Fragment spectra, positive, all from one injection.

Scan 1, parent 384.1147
	96.044 : 0.053
	119.035 : 0.137
	121.051 : 0.090 = C5H5N4+
	135.066 : 0.095 = C6H7N4+
	136.062 : 0.233 = C5H6N5+ protonated adenine
	137.047 : 0.062
	138.055 : 0.088
	148.061 : 0.105
	162.078 : 0.387 = C7H8N5+
	188.056 : 0.158
	192.052 : 0.163 = C7H6N5O2+
	252.073 : 1.000 = C9H10N5O4+ (piece *n1cnc2c(NC(CC(=O)O)C(=O)O)ncnc21)
	384.118 : 0.116 = C14H18N5O8+ (precursor)
Annotation: [M+H]+ of S-N6-succinyladenosine (C14H17N5O8); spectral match. O=C(O)CC(Nc1ncnc2c1ncn2C1OC(CO)C(O)C1O)C(=O)O. Class: Nucleosides, nucleotides, and analogues > Purine nucleosides. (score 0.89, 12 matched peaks). Retention 713 s.

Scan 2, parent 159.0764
	60.045 : 0.026 = C2H6NO+ (loss of C4H5NO2)
	72.045 : 0.207 = C3H6NO+ (loss of C3H5NO2)
	83.060 : 0.470 = C4H7N2+ (loss of C2H4O3)
	84.045 : 0.226 = C4H6NO+ (loss of C2H5NO2)
	95.060 : 0.052 = C5H7N2+ (loss of CH2O2 + H2O)
	96.044 : 0.058 = C5H6NO+ (loss of CH5NO2)
	113.070 : 0.563 = C5H9N2O+ (loss of CH2O2)
	159.076 : 1.000 = C6H11N2O3+ (precursor)
Annotation: C6H10N2O3, seen as [M+H]+. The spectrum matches 5-hydroxyectoine, CC1=NC(C(=O)O)C(O)CN1 (MSI level 2). Stereochemistry is not determined. (Carboxylic acids and derivatives). Retention 729 s.

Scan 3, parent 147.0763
	56.050 : 0.115 = C3H6N+ (loss of C2H5NO3)
	64.927 : 0.073
	84.044 : 1.000 = C4H6NO+ (loss of CH5NO2)
	101.071 : 0.046 = C4H9N2O+ (loss of CH2O2)
	123.965 : 0.076
	129.065 : 0.066
	130.050 : 0.611 = C5H8NO3+ (loss of NH3)
	132.077 : 0.042
	147.076 : 0.128 = C5H11N2O3+ (precursor)
Annotation: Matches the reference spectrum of Pyroglutamic acid. Formula C5H7NO3, ion [M+NH4]+, structure O=C1CCC(C(=O)O)N1. Regioisomers cannot be ruled out by MS2. (Organic acids and derivatives > Carboxylic acids and derivatives). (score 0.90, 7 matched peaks). Retention 741 s.

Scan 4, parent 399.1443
	56.050 : 0.176
	69.033 : 0.052
	97.028 : 0.514 = C5H5O2+
	102.055 : 0.246 = C4H8NO2+
	136.062 : 0.850 = C5H6N5+ protonated adenine
	250.092 : 1.000
	298.097 : 0.143 = C11H16N5O3S+
Annotation: [M+H]+, C15H22N6O5S, C[S+](CCC(N)C(=O)[O-])CC1OC(n2cnc3c(N)ncnc32)C(O)C1O, S-adenosyl-L-methionine [level 2] Stereochemistry is not determined. Belongs to Nucleosides, nucleotides, and analogues / 5-deoxyribonucleosides. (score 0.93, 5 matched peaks). Retention 763 s.

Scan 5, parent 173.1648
	53.003 : 0.042
	57.070 : 0.134 = C4H9+
	69.070 : 0.105
	71.049 : 0.064 = C4H7O+
	72.081 : 0.391 = C4H10N+
	85.065 : 0.045 = C5H9O+ (loss of C4H12N2)
	86.097 : 1.000 = C5H12N+ (loss of C4H9NO)
	156.139 : 0.757 = C9H18NO+ (loss of NH3)
	173.165 : 0.632 = C9H21N2O+ (precursor)
Annotation: Level 3: C9H20N2O | [M+H]+ | C5:0 Putrescine or isomer | CCCCC(=O)NCCCCN Alternative with the same formula: CCCC(=O)NCCCCCN. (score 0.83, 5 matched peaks). Retention 888 s.

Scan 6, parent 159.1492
	57.034 : 0.063 = C3H5O+
	69.070 : 0.140 = C5H9+ (loss of C3H10N2O)
	72.081 : 0.092
	86.060 : 0.080 = C4H8NO+ (piece *CNC(=O)CC)
	86.097 : 1.000 = C5H12N+ (piece *CCCCCN)
	142.123 : 0.397 = C8H16NO+ (loss of NH3)
	159.150 : 0.385 = C8H19N2O+ (precursor)
Annotation: Level 2: C3:0 Cadaverine | C8H18N2O | [M+H]+ | CCC(=O)NCCCCCN. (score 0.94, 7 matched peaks). Retention 919 s.

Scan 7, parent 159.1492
	57.034 : 0.061 = C3H5O+
	69.070 : 0.128 = C5H9+ (loss of C3H10N2O)
	86.060 : 0.064 = C4H8NO+ (piece *CNC(=O)CC)
	86.096 : 1.000 = C5H12N+ (piece *CCCCCN)
	142.123 : 0.262 = C8H16NO+ (loss of NH3)
	159.150 : 0.339 = C8H19N2O+ (precursor)
Annotation: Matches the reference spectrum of C3:0 Cadaverine. Formula C8H18N2O, ion [M+H]+, structure CCC(=O)NCCCCCN. Retention 950 s.

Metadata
Organism: Homo sapiens
Instrument: Q Exactive
Smoking: NonSmoker
Extract: chloroform/methanol/water (1:3:1)
Method: pHILIC, Q Exactive, positive mode MS/MS
Material: urine
Clinical group: resistant hypertension patients
Study: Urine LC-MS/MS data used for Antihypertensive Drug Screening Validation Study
